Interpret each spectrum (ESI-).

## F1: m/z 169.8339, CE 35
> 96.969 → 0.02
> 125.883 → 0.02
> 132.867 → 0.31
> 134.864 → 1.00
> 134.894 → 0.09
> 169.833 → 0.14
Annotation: No confident match or formula. tR 760 s.

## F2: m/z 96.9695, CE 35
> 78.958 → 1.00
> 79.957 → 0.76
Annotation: The ion is H2O4P-. May be an in-source fragment. Estimated probability 0.97. tR 805 s.
Peak formulas, by exact mass: 78.958 O3P- (H2O lost)

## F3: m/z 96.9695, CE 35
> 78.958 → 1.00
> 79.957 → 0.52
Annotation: The ion is H2O4P-. May be an in-source fragment. Estimated probability 0.95. tR 764 s.
Peak formulas, by exact mass: 78.958 O3P- (H2O lost)

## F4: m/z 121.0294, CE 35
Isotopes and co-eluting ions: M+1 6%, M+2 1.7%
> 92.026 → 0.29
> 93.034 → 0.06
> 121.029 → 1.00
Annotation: Ion C7H5O2-, likely [M-H]- of C7H6O2; structure open. Class: Organooxygen compounds. Estimated probability 1.00. tR 801 s.
Possible structures for C7H6O2 [M-H]- (probability): 0.31 4-hydroxybenzaldehyde, O=Cc1ccc(O)cc1 | 0.15 3-Hydroxybenzaldehyde, O=Cc1cccc(O)c1 | 0.03 5-(hydroxymethylidene)cyclopenta-1,3-diene-1-carbaldehyde, O=CC1=CC=CC1=CO | 0.51 other
Peak formulas, by exact mass: 92.026 C6H4O-• | 93.034 C6H5O- (CO lost) | 121.029 C7H5O2- precursor

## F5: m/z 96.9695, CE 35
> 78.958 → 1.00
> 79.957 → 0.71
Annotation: The ion is H2O4P-. May be an in-source fragment. Estimated probability 0.96. tR 789 s.
Peak formulas, by exact mass: 78.958 O3P- (H2O lost)

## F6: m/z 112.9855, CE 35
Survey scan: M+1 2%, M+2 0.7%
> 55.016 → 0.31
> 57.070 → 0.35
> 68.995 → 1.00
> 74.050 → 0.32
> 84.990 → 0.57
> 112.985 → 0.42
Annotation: Ion C2F3O2-, likely [M-H]- of C2HF3O2; structure open. Class: Carboxylic acids and derivatives. Estimated probability 0.96. tR 802 s.
Possible structures for C2HF3O2 [M-H]- (probability): 0.49 Trifluoroacetic acid, O=C(O)C(F)(F)F | 0.13 2,2-difluoro-2-hydroxyacetyl fluoride, O=C(F)C(O)(F)F | 0.04 fluoro 2,2-difluoroacetate, O=C(OF)C(F)F | 0.34 other
Peak formulas, by exact mass: 68.995 CF3- (CO2 lost) | 84.990 CF3O- (CO lost) | 112.985 C2F3O2- precursor

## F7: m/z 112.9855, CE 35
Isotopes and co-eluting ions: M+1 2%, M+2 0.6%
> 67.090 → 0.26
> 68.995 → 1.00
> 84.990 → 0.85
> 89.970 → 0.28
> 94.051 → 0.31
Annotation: Ion C2F3O2-, likely [M-H]- of C2HF3O2; structure open. Estimated probability 0.96. tR 787 s.
Possible structures for C2HF3O2 [M-H]- (probability): 0.49 Trifluoroacetic acid, O=C(O)C(F)(F)F | 0.17 2,2-difluoro-2-hydroxyacetyl fluoride, O=C(F)C(O)(F)F | 0.05 fluoro 2,2-difluoroacetate, O=C(OF)C(F)F | 0.29 other
Peak formulas, by exact mass: 68.995 CF3- (CO2 lost) | 84.990 CF3O- (CO lost)

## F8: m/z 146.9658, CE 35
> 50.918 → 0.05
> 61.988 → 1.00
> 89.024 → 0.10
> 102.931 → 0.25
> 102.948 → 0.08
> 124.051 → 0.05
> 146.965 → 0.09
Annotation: Not annotated. tR 765 s.

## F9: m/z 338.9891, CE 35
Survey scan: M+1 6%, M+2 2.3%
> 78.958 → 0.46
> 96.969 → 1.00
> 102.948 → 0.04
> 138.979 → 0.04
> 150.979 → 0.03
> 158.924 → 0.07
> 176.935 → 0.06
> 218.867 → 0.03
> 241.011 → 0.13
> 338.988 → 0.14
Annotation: Ion C6H13O12P2-, likely [M-H]- of C6H14O12P2; structure open. Class: Organooxygen compounds. Estimated probability 0.99. tR 807 s.
Possible structures for C6H14O12P2 [M-H]- (probability): 0.30 Fosfructose, O=P(O)(O)OCC1OC(O)(COP(=O)(O)O)C(O)C1O | 0.14 1,6-di-O-phosphono-fructose, O=C(COP(=O)(O)O)C(O)C(O)C(O)COP(=O)(O)O | 0.13 Fructose 2,6-bisphosphate, O=P(O)(O)OCC1OC(CO)(OP(=O)(O)O)C(O)C1O | 0.43 other
Peak formulas, by exact mass: 78.958 O3P- | 96.969 H2O4P- | 138.979 C2H4O5P- | 241.011 C6H10O8P- (H3PO4 lost) | 338.988 C6H13O12P2- precursor

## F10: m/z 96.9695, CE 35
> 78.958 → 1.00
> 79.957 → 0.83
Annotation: The ion is H2O4P-. May be an in-source fragment. Estimated probability 0.97. tR 800 s.
Peak formulas, by exact mass: 78.958 O3P- (H2O lost)

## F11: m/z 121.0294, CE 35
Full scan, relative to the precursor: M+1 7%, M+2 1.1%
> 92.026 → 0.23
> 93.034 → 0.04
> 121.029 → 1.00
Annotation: Ion C7H5O2-, likely [M-H]- of C7H6O2; structure open. Class: Organooxygen compounds. Estimated probability 1.00. tR 774 s.
Possible structures for C7H6O2 [M-H]- (probability): 0.31 4-hydroxybenzaldehyde, O=Cc1ccc(O)cc1 | 0.15 3-Hydroxybenzaldehyde, O=Cc1cccc(O)c1 | 0.03 5-(hydroxymethylidene)cyclopenta-1,3-diene-1-carbaldehyde, O=CC1=CC=CC1=CO | 0.51 other
Peak formulas, by exact mass: 92.026 C6H4O-• | 93.034 C6H5O- (CO lost) | 121.029 C7H5O2- precursor

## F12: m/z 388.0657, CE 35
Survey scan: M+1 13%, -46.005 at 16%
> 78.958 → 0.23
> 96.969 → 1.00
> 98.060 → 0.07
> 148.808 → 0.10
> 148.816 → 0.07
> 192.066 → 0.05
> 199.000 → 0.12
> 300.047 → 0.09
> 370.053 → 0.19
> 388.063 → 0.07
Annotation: The ion is C11H19NO12P-. Class: Organooxygen compounds. Estimated probability 1.00. tR 825 s.
Peak formulas, by exact mass: 78.958 O3P- | 96.969 H2O4P- | 98.060 C5H8NO- | 192.066 C10H10NO3- | 199.000 C4H8O7P- | 300.047 C8H15NO9P- (C3H4O3 lost) | 370.053 C11H17NO11P- (H2O lost) | 388.063 C11H19NO12P- precursor

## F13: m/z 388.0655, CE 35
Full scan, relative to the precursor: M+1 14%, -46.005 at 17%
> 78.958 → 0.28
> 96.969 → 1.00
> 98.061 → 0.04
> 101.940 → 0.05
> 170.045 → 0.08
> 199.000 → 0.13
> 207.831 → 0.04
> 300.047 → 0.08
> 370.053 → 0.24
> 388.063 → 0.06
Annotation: The ion is C11H19NO12P-. Class: Organooxygen compounds. Estimated probability 1.00. tR 819 s.
Peak formulas, by exact mass: 78.958 O3P- | 96.969 H2O4P- | 98.061 C5H8NO- | 170.045 C7H8NO4- | 199.000 C4H8O7P- | 300.047 C8H15NO9P- (C3H4O3 lost) | 370.053 C11H17NO11P- (H2O lost) | 388.063 C11H19NO12P- precursor

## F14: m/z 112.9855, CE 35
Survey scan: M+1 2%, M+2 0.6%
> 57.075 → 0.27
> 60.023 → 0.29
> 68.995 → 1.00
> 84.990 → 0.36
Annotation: Ion C2F3O2-, likely [M-H]- of C2HF3O2; structure open. Estimated probability 0.94. tR 771 s.
Possible structures for C2HF3O2 [M-H]- (probability): 0.41 Trifluoroacetic acid, O=C(O)C(F)(F)F | 0.20 2,2-difluoro-2-hydroxyacetyl fluoride, O=C(F)C(O)(F)F | 0.39 other
Peak formulas, by exact mass: 68.995 CF3- (CO2 lost) | 84.990 CF3O- (CO lost)

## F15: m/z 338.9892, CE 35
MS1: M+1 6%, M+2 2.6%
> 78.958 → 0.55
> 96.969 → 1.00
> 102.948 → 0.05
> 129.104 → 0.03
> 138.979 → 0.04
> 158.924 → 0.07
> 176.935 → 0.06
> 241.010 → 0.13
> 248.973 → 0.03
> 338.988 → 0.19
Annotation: Ion C6H13O12P2-, likely [M-H]- of C6H14O12P2; structure open. Class: Organooxygen compounds. Estimated probability 0.99. tR 822 s.
Possible structures for C6H14O12P2 [M-H]- (probability): 0.30 Fosfructose, O=P(O)(O)OCC1OC(O)(COP(=O)(O)O)C(O)C1O | 0.14 1,6-di-O-phosphono-fructose, O=C(COP(=O)(O)O)C(O)C(O)C(O)COP(=O)(O)O | 0.13 Fructose 2,6-bisphosphate, O=P(O)(O)OCC1OC(CO)(OP(=O)(O)O)C(O)C1O | 0.43 other
Peak formulas, by exact mass: 78.958 O3P- | 96.969 H2O4P- | 138.979 C2H4O5P- | 241.010 C6H10O8P- (H3PO4 lost) | 338.988 C6H13O12P2- precursor

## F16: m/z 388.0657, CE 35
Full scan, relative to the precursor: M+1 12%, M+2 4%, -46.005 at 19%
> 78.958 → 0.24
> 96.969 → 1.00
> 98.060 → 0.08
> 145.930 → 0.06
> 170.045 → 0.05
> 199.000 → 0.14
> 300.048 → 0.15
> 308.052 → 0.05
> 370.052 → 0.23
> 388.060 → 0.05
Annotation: The ion is C11H19NO12P-. Class: Organooxygen compounds. Estimated probability 1.00. tR 812 s.
Peak formulas, by exact mass: 78.958 O3P- | 96.969 H2O4P- | 98.060 C5H8NO- | 170.045 C7H8NO4- | 199.000 C4H8O7P- | 300.048 C8H15NO9P- (C3H4O3 lost) | 308.052 C10H15NO8P- (CH4O4 lost) | 370.052 C11H17NO11P- (H2O lost) | 388.060 C11H19NO12P- precursor

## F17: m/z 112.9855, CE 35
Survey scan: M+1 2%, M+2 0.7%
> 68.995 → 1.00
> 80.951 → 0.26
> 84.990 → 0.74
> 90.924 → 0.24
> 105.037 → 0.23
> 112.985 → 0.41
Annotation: Ion C2F3O2-, likely [M-H]- of C2HF3O2; structure open. Estimated probability 0.98. tR 813 s.
Possible structures for C2HF3O2 [M-H]- (probability): 0.41 Trifluoroacetic acid, O=C(O)C(F)(F)F | 0.13 2,2-difluoro-2-hydroxyacetyl fluoride, O=C(F)C(O)(F)F | 0.04 fluoro 2,2-difluoroacetate, O=C(OF)C(F)F | 0.42 other
Peak formulas, by exact mass: 68.995 CF3- (CO2 lost) | 84.990 CF3O- (CO lost) | 112.985 C2F3O2- precursor

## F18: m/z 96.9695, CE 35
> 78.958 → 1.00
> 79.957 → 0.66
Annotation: The ion is H2O4P-. May be an in-source fragment. Estimated probability 0.96. tR 779 s.
Peak formulas, by exact mass: 78.958 O3P- (H2O lost)

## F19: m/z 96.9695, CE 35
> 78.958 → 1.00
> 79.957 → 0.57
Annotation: The ion is H2O4P-. May be an in-source fragment. Estimated probability 0.96. tR 769 s.
Peak formulas, by exact mass: 78.958 O3P- (H2O lost)

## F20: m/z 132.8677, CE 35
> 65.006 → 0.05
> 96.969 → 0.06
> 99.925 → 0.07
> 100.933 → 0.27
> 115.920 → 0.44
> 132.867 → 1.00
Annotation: Not annotated. tR 826 s.

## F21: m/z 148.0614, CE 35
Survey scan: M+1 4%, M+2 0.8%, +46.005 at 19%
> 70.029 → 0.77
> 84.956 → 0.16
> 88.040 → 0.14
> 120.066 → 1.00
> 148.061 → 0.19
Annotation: The ion is C5H10NO4-. Estimated probability 0.94. tR 819 s.
Peak formulas, by exact mass: 70.029 C3H4NO- (C2H6O3 lost) | 88.040 C3H6NO2- (C2H4O2 lost) | 120.066 C4H10NO3- (CO lost) | 148.061 C5H10NO4- precursor

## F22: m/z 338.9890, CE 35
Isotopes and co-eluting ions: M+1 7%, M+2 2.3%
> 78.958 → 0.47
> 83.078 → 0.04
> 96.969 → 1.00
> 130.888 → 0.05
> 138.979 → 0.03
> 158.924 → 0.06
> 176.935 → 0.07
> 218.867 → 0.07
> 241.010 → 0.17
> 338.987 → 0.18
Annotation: Ion C6H13O12P2-, likely [M-H]- of C6H14O12P2; structure open. Class: Organooxygen compounds. Estimated probability 0.98. tR 827 s.
Possible structures for C6H14O12P2 [M-H]- (probability): 0.30 Fosfructose, O=P(O)(O)OCC1OC(O)(COP(=O)(O)O)C(O)C1O | 0.14 1,6-di-O-phosphono-fructose, O=C(COP(=O)(O)O)C(O)C(O)C(O)COP(=O)(O)O | 0.13 Fructose 2,6-bisphosphate, O=P(O)(O)OCC1OC(CO)(OP(=O)(O)O)C(O)C1O | 0.43 other
Peak formulas, by exact mass: 78.958 O3P- | 96.969 H2O4P- | 241.010 C6H10O8P- (H3PO4 lost) | 338.987 C6H13O12P2- precursor

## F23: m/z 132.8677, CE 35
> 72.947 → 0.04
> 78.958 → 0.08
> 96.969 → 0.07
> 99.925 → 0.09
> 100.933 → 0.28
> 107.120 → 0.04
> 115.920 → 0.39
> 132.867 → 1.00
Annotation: No confident match or formula. tR 794 s.

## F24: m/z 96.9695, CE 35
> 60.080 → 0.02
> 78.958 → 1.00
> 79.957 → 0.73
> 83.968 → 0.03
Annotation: The ion is H2O4P-. May be an in-source fragment. Estimated probability 0.95. tR 825 s.
Peak formulas, by exact mass: 78.958 O3P- (H2O lost)

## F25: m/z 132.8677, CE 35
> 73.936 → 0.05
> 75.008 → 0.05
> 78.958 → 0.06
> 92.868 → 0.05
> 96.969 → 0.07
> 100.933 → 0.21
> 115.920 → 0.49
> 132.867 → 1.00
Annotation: Unassigned. tR 820 s.

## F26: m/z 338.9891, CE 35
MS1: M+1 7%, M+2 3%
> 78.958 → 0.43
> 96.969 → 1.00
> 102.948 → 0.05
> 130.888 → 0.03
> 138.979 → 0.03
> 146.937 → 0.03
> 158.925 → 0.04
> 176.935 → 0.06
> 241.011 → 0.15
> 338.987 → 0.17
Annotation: Ion C6H13O12P2-, likely [M-H]- of C6H14O12P2; structure open. Class: Organooxygen compounds. Estimated probability 0.99. tR 817 s.
Possible structures for C6H14O12P2 [M-H]- (probability): 0.30 Fosfructose, O=P(O)(O)OCC1OC(O)(COP(=O)(O)O)C(O)C1O | 0.14 1,6-di-O-phosphono-fructose, O=C(COP(=O)(O)O)C(O)C(O)C(O)COP(=O)(O)O | 0.13 Fructose 2,6-bisphosphate, O=P(O)(O)OCC1OC(CO)(OP(=O)(O)O)C(O)C1O | 0.43 other
Peak formulas, by exact mass: 78.958 O3P- | 96.969 H2O4P- | 241.011 C6H10O8P- (H3PO4 lost) | 338.987 C6H13O12P2- precursor

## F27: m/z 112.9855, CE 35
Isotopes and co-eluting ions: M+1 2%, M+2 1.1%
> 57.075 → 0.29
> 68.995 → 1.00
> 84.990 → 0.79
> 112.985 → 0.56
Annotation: Ion C2F3O2-, likely [M-H]- of C2HF3O2; structure open. Estimated probability 0.93. tR 766 s.
Possible structures for C2HF3O2 [M-H]- (probability): 0.41 Trifluoroacetic acid, O=C(O)C(F)(F)F | 0.17 2,2-difluoro-2-hydroxyacetyl fluoride, O=C(F)C(O)(F)F | 0.04 fluoro 2,2-difluoroacetate, O=C(OF)C(F)F | 0.38 other
Peak formulas, by exact mass: 68.995 CF3- (CO2 lost) | 84.990 CF3O- (CO lost) | 112.985 C2F3O2- precursor

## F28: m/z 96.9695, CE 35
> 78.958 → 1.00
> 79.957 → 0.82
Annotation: The ion is H2O4P-. May be an in-source fragment. Estimated probability 0.97. tR 795 s.
Peak formulas, by exact mass: 78.958 O3P- (H2O lost)

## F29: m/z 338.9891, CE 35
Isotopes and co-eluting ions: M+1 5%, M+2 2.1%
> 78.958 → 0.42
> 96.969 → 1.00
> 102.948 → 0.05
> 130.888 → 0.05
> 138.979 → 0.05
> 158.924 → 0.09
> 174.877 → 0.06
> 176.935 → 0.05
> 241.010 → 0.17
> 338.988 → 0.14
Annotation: Ion C6H13O12P2-, likely [M-H]- of C6H14O12P2; structure open. Class: Organooxygen compounds. Estimated probability 0.98. tR 795 s.
Possible structures for C6H14O12P2 [M-H]- (probability): 0.30 Fosfructose, O=P(O)(O)OCC1OC(O)(COP(=O)(O)O)C(O)C1O | 0.14 1,6-di-O-phosphono-fructose, O=C(COP(=O)(O)O)C(O)C(O)C(O)COP(=O)(O)O | 0.13 Fructose 2,6-bisphosphate, O=P(O)(O)OCC1OC(CO)(OP(=O)(O)O)C(O)C1O | 0.43 other
Peak formulas, by exact mass: 78.958 O3P- | 96.969 H2O4P- | 138.979 C2H4O5P- | 241.010 C6H10O8P- (H3PO4 lost) | 338.988 C6H13O12P2- precursor

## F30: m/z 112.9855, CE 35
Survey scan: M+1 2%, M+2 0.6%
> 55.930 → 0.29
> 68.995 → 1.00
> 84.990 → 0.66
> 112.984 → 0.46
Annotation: Ion C2F3O2-, likely [M-H]- of C2HF3O2; structure open. Class: Carboxylic acids and derivatives. Estimated probability 0.98. tR 776 s.
Possible structures for C2HF3O2 [M-H]- (probability): 0.41 Trifluoroacetic acid, O=C(O)C(F)(F)F | 0.13 2,2-difluoro-2-hydroxyacetyl fluoride, O=C(F)C(O)(F)F | 0.46 other
Peak formulas, by exact mass: 68.995 CF3- (CO2 lost) | 84.990 CF3O- (CO lost) | 112.984 C2F3O2- precursor

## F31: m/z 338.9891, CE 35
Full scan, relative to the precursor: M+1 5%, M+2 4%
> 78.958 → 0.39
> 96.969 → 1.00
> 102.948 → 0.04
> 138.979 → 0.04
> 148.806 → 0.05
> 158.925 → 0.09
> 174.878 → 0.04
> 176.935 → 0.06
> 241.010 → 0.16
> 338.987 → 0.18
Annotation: Ion C6H13O12P2-, likely [M-H]- of C6H14O12P2; structure open. Class: Organooxygen compounds. Estimated probability 0.98. tR 800 s.
Possible structures for C6H14O12P2 [M-H]- (probability): 0.30 Fosfructose, O=P(O)(O)OCC1OC(O)(COP(=O)(O)O)C(O)C1O | 0.14 1,6-di-O-phosphono-fructose, O=C(COP(=O)(O)O)C(O)C(O)C(O)COP(=O)(O)O | 0.13 Fructose 2,6-bisphosphate, O=P(O)(O)OCC1OC(CO)(OP(=O)(O)O)C(O)C1O | 0.43 other
Peak formulas, by exact mass: 78.958 O3P- | 96.969 H2O4P- | 138.979 C2H4O5P- | 241.010 C6H10O8P- (H3PO4 lost) | 338.987 C6H13O12P2- precursor

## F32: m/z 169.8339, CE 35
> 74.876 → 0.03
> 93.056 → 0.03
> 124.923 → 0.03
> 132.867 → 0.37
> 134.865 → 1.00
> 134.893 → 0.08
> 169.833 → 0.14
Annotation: Unassigned. tR 771 s.

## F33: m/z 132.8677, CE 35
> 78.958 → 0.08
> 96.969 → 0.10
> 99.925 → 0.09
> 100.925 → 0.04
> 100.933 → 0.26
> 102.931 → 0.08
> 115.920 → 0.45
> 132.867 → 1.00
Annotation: No confident match or formula. tR 773 s.

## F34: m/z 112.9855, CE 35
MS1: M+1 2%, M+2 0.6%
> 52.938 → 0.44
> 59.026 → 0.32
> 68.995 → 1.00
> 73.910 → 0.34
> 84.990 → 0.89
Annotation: Ion C2F3O2-, likely [M-H]- of C2HF3O2; structure open. Estimated probability 0.95. tR 808 s.
Possible structures for C2HF3O2 [M-H]- (probability): 0.45 Trifluoroacetic acid, O=C(O)C(F)(F)F | 0.17 2,2-difluoro-2-hydroxyacetyl fluoride, O=C(F)C(O)(F)F | 0.04 fluoro 2,2-difluoroacetate, O=C(OF)C(F)F | 0.34 other
Peak formulas, by exact mass: 68.995 CF3- (CO2 lost) | 84.990 CF3O- (CO lost)

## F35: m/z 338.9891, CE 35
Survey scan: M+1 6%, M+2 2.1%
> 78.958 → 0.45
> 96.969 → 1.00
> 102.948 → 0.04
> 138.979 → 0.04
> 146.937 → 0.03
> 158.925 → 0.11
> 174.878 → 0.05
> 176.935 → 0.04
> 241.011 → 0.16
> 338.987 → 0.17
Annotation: Ion C6H13O12P2-, likely [M-H]- of C6H14O12P2; structure open. Class: Organooxygen compounds. Estimated probability 0.99. tR 812 s.
Possible structures for C6H14O12P2 [M-H]- (probability): 0.30 Fosfructose, O=P(O)(O)OCC1OC(O)(COP(=O)(O)O)C(O)C1O | 0.14 1,6-di-O-phosphono-fructose, O=C(COP(=O)(O)O)C(O)C(O)C(O)COP(=O)(O)O | 0.13 Fructose 2,6-bisphosphate, O=P(O)(O)OCC1OC(CO)(OP(=O)(O)O)C(O)C1O | 0.43 other
Peak formulas, by exact mass: 78.958 O3P- | 96.969 H2O4P- | 241.011 C6H10O8P- (H3PO4 lost) | 338.987 C6H13O12P2- precursor

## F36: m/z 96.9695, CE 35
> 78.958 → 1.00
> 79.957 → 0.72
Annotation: The ion is H2O4P-. May be an in-source fragment. Estimated probability 0.96. tR 784 s.
Peak formulas, by exact mass: 78.958 O3P- (H2O lost)

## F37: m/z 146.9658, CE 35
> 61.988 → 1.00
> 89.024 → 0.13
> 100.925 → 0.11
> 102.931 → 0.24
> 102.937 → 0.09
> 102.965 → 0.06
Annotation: Unknown. tR 770 s.

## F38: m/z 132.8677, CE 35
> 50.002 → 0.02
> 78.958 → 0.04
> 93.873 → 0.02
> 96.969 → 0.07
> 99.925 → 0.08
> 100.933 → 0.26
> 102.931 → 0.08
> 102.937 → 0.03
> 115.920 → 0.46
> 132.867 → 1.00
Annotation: Unassigned. tR 763 s.

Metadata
Species: Homo sapiens
MS platform: Thermo Fusion Tribrid Orbitrap
Study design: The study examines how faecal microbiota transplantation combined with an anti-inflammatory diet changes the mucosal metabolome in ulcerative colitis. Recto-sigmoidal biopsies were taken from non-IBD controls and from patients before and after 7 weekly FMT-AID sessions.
Clinical group: non-IBD control
Treatment: none (non-IBD control)
Material: colon biopsy
Sample: chromatography: Reversed phase; ACQUITY UPLC CSH C18 (100 x 1 mm, 1.7 um); factor: Control
Study: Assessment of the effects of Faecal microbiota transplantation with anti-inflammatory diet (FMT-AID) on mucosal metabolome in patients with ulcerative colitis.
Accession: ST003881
